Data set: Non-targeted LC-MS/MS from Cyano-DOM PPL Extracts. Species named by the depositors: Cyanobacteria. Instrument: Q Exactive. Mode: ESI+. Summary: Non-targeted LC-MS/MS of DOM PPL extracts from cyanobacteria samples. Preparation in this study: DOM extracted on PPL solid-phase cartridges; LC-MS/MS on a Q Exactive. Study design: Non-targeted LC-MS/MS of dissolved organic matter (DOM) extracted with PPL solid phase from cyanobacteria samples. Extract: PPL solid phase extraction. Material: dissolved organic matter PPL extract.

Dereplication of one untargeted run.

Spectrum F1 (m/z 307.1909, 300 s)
207.1379  100.0% <C13H19O2+>, 151.0754  87.8% <C9H11O2+>, 307.1902  49.5% <C18H27O4+ (precursor)>, 189.1272  34.7% <C13H17O+>, 113.0599  19.7% <C6H9O2+>, 123.0805  15.4% <C8H11O+>, 289.1795  14.1% <C18H25O3+>, 127.0754  13.1% <C7H11O2+>, 155.0703  11.3% <C8H11O3+>, 109.0650  10.3% <C7H9O+>
Result: The ion is C18H27O4+.

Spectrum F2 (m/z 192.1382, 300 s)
192.1380  100.0% <C12H18NO+ (precursor)>, 133.0647  52.3% <C9H9O+>, 58.0653  14.5% <C3H8N+>, 105.0701  10.2% <C8H9+>, 128.0193  3.0%
Result: The ion is C12H18NO+.
Ranked candidates for C12H18NO [M]+: (4-acetylphenyl)methyl-trimethylazanium, CC(=O)c1ccc(C[N+](C)(C)C)cc1 0.30; other 0.70

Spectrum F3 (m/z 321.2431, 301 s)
85.0649  100.0% <C5H9O+>, 125.0961  80.0% <C8H13O+>, 175.1479  71.3%, 111.0807  59.5% <C7H11O+>, 95.0858  54.9% <C7H11+>, 121.1013  49.8% <C9H13+>, 321.2434  48.8% <C20H33O3+ (precursor)>, 81.0700  47.0% <C6H9+>, 133.1011  46.7% <C10H13+>, 93.0701  45.7% <C7H9+>
Result: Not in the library, but it fragments like FA 18:4 offset by +44.0262 = +C2H4O. Formula C20H32O3, [M+H]+. Treat the relationship as a lead only.

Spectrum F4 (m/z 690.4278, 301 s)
99.0443  100.0% <C5H7O2+>, 89.0598  31.3% <C4H9O2+>, 133.0859  22.2% <C6H13O3+>, 117.0548  18.5% <C5H9O3+>, 87.0442  7.4% <C4H7O2+>, 99.0808  5.7% <C6H11O+>, 177.1118  5.6% <C8H17O4+>, 161.0809  4.4% <C7H13O4+>, 673.4016  4.3% <C31H61O15+>, 73.0284  4.2% <C3H5O2+>
Result: Likely formula C31H60O15 ([M+NH4]+, ion C31H64NO15+). Likely class: Organooxygen compounds.
Ranked candidates for C31H60O15 [M+NH4]+: C#CCOCCOCCOCCOCCOCCOCCOCCOCCOCCOCCOCCOCCOCCOCCO 0.19; C=CC(=O)OCCOCCOCCOCCOCCOCCOCCOCCOCCOCCOCCOCCOCCOCC 0.06; other 0.75

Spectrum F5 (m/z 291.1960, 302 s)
291.1957  100.0% <C18H27O3+ (precursor)>, 273.1848  64.3% <C18H25O2+>, 99.0443  40.2% <C5H7O2+>, 81.0700  39.1% <C6H9+>, 95.0857  36.7% <C7H11+>, 233.1534  33.6% <C15H21O2+>, 109.1014  29.7% <C8H13+>, 109.0650  27.8% <C7H9O+>, 107.0858  27.6% <C8H11+>, 145.1012  24.2% <C11H13+>
Result: The ion is C18H27O3+.

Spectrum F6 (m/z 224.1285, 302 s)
224.1282  100.0% <C12H18NO3+ (precursor)>, 165.0545  32.4% <C9H9O3+>, 93.0701  18.5% <C7H9+>, 159.9690  18.1%, 113.9638  15.6%, 121.0649  15.0% <C8H9O+>, 141.9586  14.7%, 58.0653  8.9% <C3H8N+>, 79.0543  6.2% <C6H7+>, 60.0809  5.2% <C3H10N+>
Result: The ion is C12H18NO3+.

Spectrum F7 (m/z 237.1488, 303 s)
237.1484  100.0% <C14H21O3+ (precursor)>, 219.1381  20.7% <C14H19O2+>, 159.1168  15.8% <C12H15+>, 81.0699  13.2% <C6H9+>, 177.1271  11.0% <C12H17O+>, 107.0858  8.0% <C8H11+>, 121.1013  7.6% <C9H13+>, 163.0753  7.5%, 95.0858  7.4% <C7H11+>, 109.1013  7.3% <C8H13+>
Result: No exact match. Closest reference: Dihydroartemisinin, CC1CCC2C(C)C(O)OC3OC4(C)CCC1C32OO4 ([M+H-2H2O]+ 249.1485), shifted by -12.0000 (-C). Ion formula C14H21O3+. The formula is firmer than the structure.

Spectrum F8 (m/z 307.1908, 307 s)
151.0753  100.0% <C9H11O2+>, 207.1378  85.5% <C13H19O2+>, 307.1898  58.5% <C18H27O4+ (precursor)>, 189.1271  37.4% <C13H17O+>, 289.1796  27.0% <C18H25O3+>, 123.0804  16.2% <C8H11O+>, 109.0650  14.2% <C7H9O+>, 113.0598  12.5% <C6H9O2+>, 231.1383  11.6% <C15H19O2+>, 109.1014  11.5% <C8H13+>
Result: The ion is C18H27O4+.

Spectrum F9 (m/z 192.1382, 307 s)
192.1379  100.0% <C12H18NO+ (precursor)>, 133.0647  49.5% <C9H9O+>, 58.0653  13.7% <C3H8N+>, 105.0701  10.0% <C8H9+>, 128.0192  2.6%, 174.1357  1.2%
Result: The ion is C12H18NO+.
Ranked candidates for C12H18NO [M]+: (4-acetylphenyl)methyl-trimethylazanium, CC(=O)c1ccc(C[N+](C)(C)C)cc1 0.30; other 0.70

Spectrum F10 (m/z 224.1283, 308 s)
224.1282  100.0% <C12H18NO3+ (precursor)>, 165.0545  31.5% <C9H9O3+>, 93.0701  19.0% <C7H9+>, 159.9690  14.8%, 121.0649  14.5% <C8H9O+>, 113.9638  12.5%, 141.9586  11.5%, 58.0653  9.7% <C3H8N+>, 79.0543  5.6% <C6H7+>, 60.0809  5.3% <C3H10N+>
Result: The ion is C12H18NO3+.

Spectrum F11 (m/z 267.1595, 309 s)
109.1014  100.0% <C8H13+>, 267.1594  55.2% <C15H23O4+ (precursor)>, 249.1488  51.4% <C15H21O3+>, 123.0805  43.8% <C8H11O+>, 189.1273  31.8% <C13H17O+>, 81.0700  31.6% <C6H9+>, 121.1013  31.6% <C9H13+>, 95.0857  31.1% <C7H11+>, 207.1379  27.8% <C13H19O2+>, 169.0860  27.6% <C9H13O3+>
Result: The ion is C15H23O4+.

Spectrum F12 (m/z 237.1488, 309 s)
237.1486  100.0% <C14H21O3+ (precursor)>, 219.1381  57.3% <C14H19O2+>, 179.1064  56.0% <C11H15O2+>, 137.0960  27.0% <C9H13O+>, 159.1167  18.7% <C12H15+>, 109.1014  16.8% <C8H13+>, 121.1012  15.0% <C9H13+>, 177.1272  14.3% <C12H17O+>, 107.0858  13.6% <C8H11+>, 149.0598  13.4% <C9H9O2+>
Result: Likely formula C14H20O3 ([M+H]+, ion C14H21O3+).
Ranked candidates for C14H20O3 [M+H]+: CC(=O)C=C(C)C12OOC(C=C1C)CC2(C)C 0.39; CC(=O)C=C(C)C12OC1(C)C1OC1CC2(C)C 0.07; CC(=O)C=CC12OC1(C)C1(CCC2(C)C)CO1 0.05; other 0.49

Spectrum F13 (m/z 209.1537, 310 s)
109.1014  100.0% <C8H13+>, 149.0420  20.7%, 84.9598  20.6%, 163.0576  19.8%, 191.1428  19.4% <C13H19O+>, 209.1533  19.2% <C13H21O2+ (precursor)>, 149.1325  16.4% <C11H17+>, 121.1013  15.0% <C9H13+>, 151.1118  14.4% <C10H15O+>, 149.0961  14.1% <C10H13O+>
Result: The ion is C13H21O2+.

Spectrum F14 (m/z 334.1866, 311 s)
97.0651  100.0% <C6H9O+>, 131.0702  52.4% <C6H11O3+>, 101.0601  46.0% <C5H9O2+>, 113.0599  44.1% <C6H9O2+>, 95.0857  39.5% <C7H11+>, 109.0650  30.5% <C7H9O+>, 69.0699  27.7% <C5H9+>, 123.0804  23.5% <C8H11O+>, 115.0755  23.4% <C6H11O2+>, 99.0443  22.4% <C5H7O2+>
Result: Likely formula C15H24O7 ([M+NH4]+, ion C15H28NO7+).
Ranked candidates for C15H24O7 [M+NH4]+: CC1(C)OCC(C2OC(C)(C)OC2C2OC(C)(C)OC2=O)O1 0.11; other 0.89

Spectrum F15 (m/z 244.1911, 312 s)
226.1803  100.0% <C13H24NO2+>, 180.1745  19.3% <C12H22N+>, 163.1481  11.0% <C12H19+>, 81.0699  6.7% <C6H9+>, 83.0856  6.2% <C6H11+>, 95.0857  5.7% <C7H11+>, 198.1851  5.2% <C12H24NO+>, 109.1014  4.7% <C8H13+>, 181.1584  4.7% <C12H21O+>, 107.0858  4.6% <C8H11+>
Result: Likely formula C13H25NO3 ([M+H]+, ion C13H26NO3+). Likely class: Fatty Acyls.
Ranked candidates for C13H25NO3 [M+H]+: 13-amino-13-oxotridecanoic acid, NC(=O)CCCCCCCCCCCC(=O)O (in silico) 0.21; other 0.79

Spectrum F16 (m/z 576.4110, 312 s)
89.0598  100.0% <C4H9O2+>, 133.0859  69.6% <C6H13O3+>, 57.0701  49.4% <C4H9+>, 277.2161  37.4% <C18H29O2+>, 559.3839  32.7% <C30H55O9+>, 233.1900  27.4% <C16H25O+>, 121.0649  24.5% <C8H9O+>, 177.1120  20.5% <C8H17O4+>, 165.0909  20.3% <C10H13O2+>, 576.4109  14.7% <C30H58NO9+ (precursor)>
Result: The ion is C30H58NO9+.

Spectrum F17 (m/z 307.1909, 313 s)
151.0753  100.0% <C9H11O2+>, 207.1378  43.5% <C13H19O2+>, 307.1898  35.6% <C18H27O4+ (precursor)>, 189.1272  27.1% <C13H17O+>, 289.1797  13.8% <C18H25O3+>, 123.0805  11.5% <C8H11O+>, 109.0650  6.8% <C7H9O+>, 271.1690  6.1% <C18H23O2+>, 251.1278  4.8% <C14H19O4+>, 249.1486  4.8% <C15H21O3+>
Result: The ion is C18H27O4+.

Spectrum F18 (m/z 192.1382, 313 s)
192.1380  100.0% <C12H18NO+ (precursor)>, 133.0647  51.7% <C9H9O+>, 58.0653  13.3% <C3H8N+>, 105.0701  9.6% <C8H9+>, 128.0192  3.0%
Result: The ion is C12H18NO+.
Ranked candidates for C12H18NO [M]+: (4-acetylphenyl)methyl-trimethylazanium, CC(=O)c1ccc(C[N+](C)(C)C)cc1 0.30; other 0.70

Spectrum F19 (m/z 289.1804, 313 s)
289.1802  100.0% <C18H25O3+ (precursor)>, 271.1694  40.5% <C18H23O2+>, 231.1382  23.6% <C15H19O2+>, 173.0961  23.4% <C12H13O+>, 161.0962  18.2% <C11H13O+>, 109.0651  16.6% <C7H9O+>, 213.1271  15.8% <C15H17O+>, 81.0700  14.7% <C6H9+>, 95.0857  14.1% <C7H11+>, 99.0443  13.8% <C5H7O2+>
Result: The ion is C18H25O3+.

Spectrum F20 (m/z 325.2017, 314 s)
99.0443  100.0% <C5H7O2+>, 165.1272  81.1% <C11H17O+>, 209.1534  79.3% <C13H21O2+>, 81.0700  78.9% <C6H9+>, 95.0857  76.1% <C7H11+>, 207.1380  73.0% <C13H19O2+>, 307.1902  72.2% <C18H27O4+>, 325.2012  69.1% <C18H29O5+ (precursor)>, 107.0858  64.3% <C8H11+>, 109.1014  64.1% <C8H13+>
Result: The ion is C18H29O5+.

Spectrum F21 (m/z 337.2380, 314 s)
125.0962  100.0% <C8H13O+>, 337.2367  44.9% <C20H33O4+ (precursor)>, 85.0649  31.2% <C5H9O+>, 111.0807  31.1% <C7H11O+>, 319.2273  24.7% <C20H31O3+>, 107.0858  22.1% <C8H11+>, 93.0701  18.3% <C7H9+>, 95.0858  17.2% <C7H11+>, 109.1014  16.9% <C8H13+>, 99.0444  16.1% <C5H7O2+>
Result: The ion is C20H33O4+.

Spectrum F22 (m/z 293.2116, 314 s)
127.1118  100.0% <C8H15O+>, 275.2009  97.4% <C18H27O2+>, 293.2112  90.7% <C18H29O3+ (precursor)>, 123.0806  86.3% <C8H11O+>, 109.1015  83.0% <C8H13+>, 125.0961  74.6% <C8H13O+>, 107.0858  72.2% <C8H11+>, 121.1013  71.0% <C9H13+>, 99.0444  61.1% <C5H7O2+>, 147.1170  60.5% <C11H15+>
Result: The ion is C18H29O3+.

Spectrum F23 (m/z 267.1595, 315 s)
137.0595  100.0% <C8H9O2+>, 267.1590  48.6% <C15H23O4+ (precursor)>, 249.1485  43.7% <C15H21O3+>, 107.0858  15.5% <C8H11+>, 203.1430  13.0% <C14H19O+>, 111.0443  12.7% <C6H7O2+>, 109.1014  10.5% <C8H13+>, 231.1380  9.4% <C15H19O2+>, 213.1273  8.8% <C15H17O+>, 221.1537  8.7% <C14H21O2+>
Result: The ion is C15H23O4+.

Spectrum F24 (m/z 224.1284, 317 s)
224.1281  100.0% <C12H18NO3+ (precursor)>, 165.0545  32.1% <C9H9O3+>, 93.0701  19.1% <C7H9+>, 121.0648  14.5% <C8H9O+>, 159.9690  13.9%, 141.9586  12.7%, 113.9638  12.0%, 58.0653  9.9% <C3H8N+>, 79.0543  5.9% <C6H7+>, 60.0809  5.7% <C3H10N+>
Result: The ion is C12H18NO3+.

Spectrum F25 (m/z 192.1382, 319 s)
192.1380  100.0% <C12H18NO+ (precursor)>, 133.0647  51.6% <C9H9O+>, 58.0653  14.6% <C3H8N+>, 105.0701  10.3% <C8H9+>, 128.0192  2.4%
Result: The ion is C12H18NO+.
Ranked candidates for C12H18NO [M]+: (4-acetylphenyl)methyl-trimethylazanium, CC(=O)c1ccc(C[N+](C)(C)C)cc1 0.30; other 0.70

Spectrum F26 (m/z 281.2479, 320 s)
95.0857  100.0% <C7H11+>, 109.1014  85.3% <C8H13+>, 81.0700  74.6% <C6H9+>, 123.1169  64.0% <C9H15+>, 281.2473  61.9% <C18H33O2+ (precursor)>, 121.1013  35.3% <C9H13+>, 263.2368  34.4% <C18H31O+>, 71.0491  34.2% <C4H7O+>, 135.1167  31.7% <C10H15+>, 137.1323  31.4% <C10H17+>
Result: The ion is C18H33O2+.

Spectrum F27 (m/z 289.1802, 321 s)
289.1801  100.0% <C18H25O3+ (precursor)>, 271.1695  46.6% <C18H23O2+>, 231.1381  36.8% <C15H19O2+>, 189.1273  25.7% <C13H17O+>, 187.1116  22.2% <C13H15O+>, 159.1169  20.7% <C12H15+>, 229.1588  20.3% <C16H21O+>, 109.0650  19.8% <C7H9O+>, 173.0961  19.2% <C12H13O+>, 213.1273  17.8% <C15H17O+>
Result: The ion is C18H25O3+.

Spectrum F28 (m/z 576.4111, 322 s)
89.0599  100.0% <C4H9O2+>, 133.0859  64.7% <C6H13O3+>, 57.0701  52.2% <C4H9+>, 277.2162  37.4% <C18H29O2+>, 559.3845  30.3% <C30H55O9+>, 121.0649  27.7% <C8H9O+>, 233.1903  24.6% <C16H25O+>, 165.0911  22.3% <C10H13O2+>, 177.1124  20.2% <C8H17O4+>, 196.0635  17.5%
Result: The ion is C30H58NO9+.

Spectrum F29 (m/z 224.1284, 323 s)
224.1282  100.0% <C12H18NO3+ (precursor)>, 165.0546  33.8% <C9H9O3+>, 93.0701  19.6% <C7H9+>, 121.0649  15.0% <C8H9O+>, 159.9691  13.6%, 113.9639  10.9%, 141.9586  10.6%, 58.0653  9.8% <C3H8N+>, 79.0543  6.3% <C6H7+>, 60.0809  6.0% <C3H10N+>
Result: The ion is C12H18NO3+.

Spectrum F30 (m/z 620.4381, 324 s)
89.0599  100.0% <C4H9O2+>, 133.0859  67.1% <C6H13O3+>, 57.0701  47.4% <C4H9+>, 277.2164  38.4% <C18H29O2+>, 233.1903  25.4% <C16H25O+>, 177.1121  24.0% <C8H17O4+>, 603.4104  22.9% <C32H59O10+>, 121.0649  21.4% <C8H9O+>, 87.0443  16.8% <C4H7O2+>, 620.4398  16.2% <C32H62NO10+ (precursor)>
Result: The ion is C32H62NO10+.

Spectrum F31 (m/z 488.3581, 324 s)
89.0599  100.0%, 359.2065  74.3% <C18H31O7+>, 133.0859  68.3%, 57.0701  58.3% <C4H9+>, 74.0964  56.7%, 121.0650  50.0% <C8H9O+>, 165.0910  46.7% <C10H13O2+>, 471.3310  45.9% <C26H47O7+>, 130.1590  45.2%, 277.2161  36.0%
Result: The ion is C26H50NO7+. Likely class: Benzene and substituted derivatives.

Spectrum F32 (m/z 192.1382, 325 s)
192.1380  100.0% <C12H18NO+ (precursor)>, 133.0647  50.7% <C9H9O+>, 58.0653  12.8% <C3H8N+>, 105.0701  9.6% <C8H9+>, 128.0193  2.9%, 105.9632  1.0%
Result: The ion is C12H18NO+.
Ranked candidates for C12H18NO [M]+: (4-acetylphenyl)methyl-trimethylazanium, CC(=O)c1ccc(C[N+](C)(C)C)cc1 0.30; other 0.70

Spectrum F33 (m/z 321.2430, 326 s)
321.2432  100.0% <C20H33O3+ (precursor)>, 81.0700  59.6% <C6H9+>, 123.1169  52.6% <C9H15+>, 95.0857  51.7% <C7H11+>, 121.1013  46.9% <C9H13+>, 107.0857  45.1% <C8H11+>, 125.0962  41.8% <C8H13O+>, 109.1014  39.6% <C8H13+>, 163.1116  33.6% <C11H15O+>, 93.0702  31.3% <C7H9+>
Result: The ion is C20H33O3+.

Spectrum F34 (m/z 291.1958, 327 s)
273.1848  100.0% <C18H25O2+>, 231.1744  85.5% <C16H23O+>, 291.1950  75.1% <C18H27O3+ (precursor)>, 215.1431  55.6% <C15H19O+>, 189.1272  43.6% <C13H17O+>, 255.1743  30.4% <C18H23O+>, 135.0803  26.2% <C9H11O+>, 233.1538  24.0%, 163.1116  23.7% <C11H15O+>, 177.1272  22.9% <C12H17O+>
Result: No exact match. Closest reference: Medrysone, CC(=O)C1CCC2C3CC(C)C4=CC(=O)CCC4(C)C3C(O)CC12C ([M+H]+ 345.2424), shifted by -54.0470 (-C4H6). That gives C18H26O3 ([M+H]+). The formula is firmer than the structure.

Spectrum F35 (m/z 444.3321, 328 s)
130.1591  100.0%, 74.0965  89.4%, 315.1806  69.5% <C16H27O6+>, 89.0599  54.5%, 121.0649  45.3% <C8H9O+>, 57.0701  34.9% <C4H9+>, 133.0859  33.9%, 165.0910  31.3% <C10H13O2+>, 427.3050  29.3% <C24H43O6+>, 123.0807  13.4% <C8H11O+>
Result: The ion is C24H46NO6+.

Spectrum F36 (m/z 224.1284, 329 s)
224.1283  100.0% <C12H18NO3+ (precursor)>, 165.0546  34.4% <C9H9O3+>, 93.0701  18.8% <C7H9+>, 121.0649  15.2% <C8H9O+>, 159.9691  11.1%, 58.0653  9.1% <C3H8N+>, 113.9639  9.0%, 141.9587  8.9%, 79.0543  6.0% <C6H7+>, 60.0810  5.8% <C3H10N+>
Result: The ion is C12H18NO3+.

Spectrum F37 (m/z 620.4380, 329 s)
89.0599  100.0% <C4H9O2+>, 133.0859  75.2% <C6H13O3+>, 57.0702  52.0% <C4H9+>, 277.2165  39.4% <C18H29O2+>, 233.1903  28.9% <C16H25O+>, 603.4108  24.5% <C32H59O10+>, 177.1124  21.0% <C8H17O4+>, 121.0650  20.2% <C8H9O+>, 87.0444  18.4% <C4H7O2+>, 620.4417  17.8% <C32H62NO10+ (precursor)>
Result: The ion is C32H62NO10+.

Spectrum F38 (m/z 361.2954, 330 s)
81.0700  100.0% <C6H9+>, 109.1014  81.6% <C8H13+>, 85.0649  81.5% <C5H9O+>, 95.0858  74.8% <C7H11+>, 99.0807  58.9% <C6H11O+>, 123.1170  47.9% <C9H15+>, 307.2633  46.5% <C20H35O2+>, 121.1013  46.4% <C9H13+>, 93.0701  44.2% <C7H9+>, 325.2744  44.2% <C20H37O3+>
Result: Likely formula C20H40O5 ([M+H]+, ion C20H41O5+).
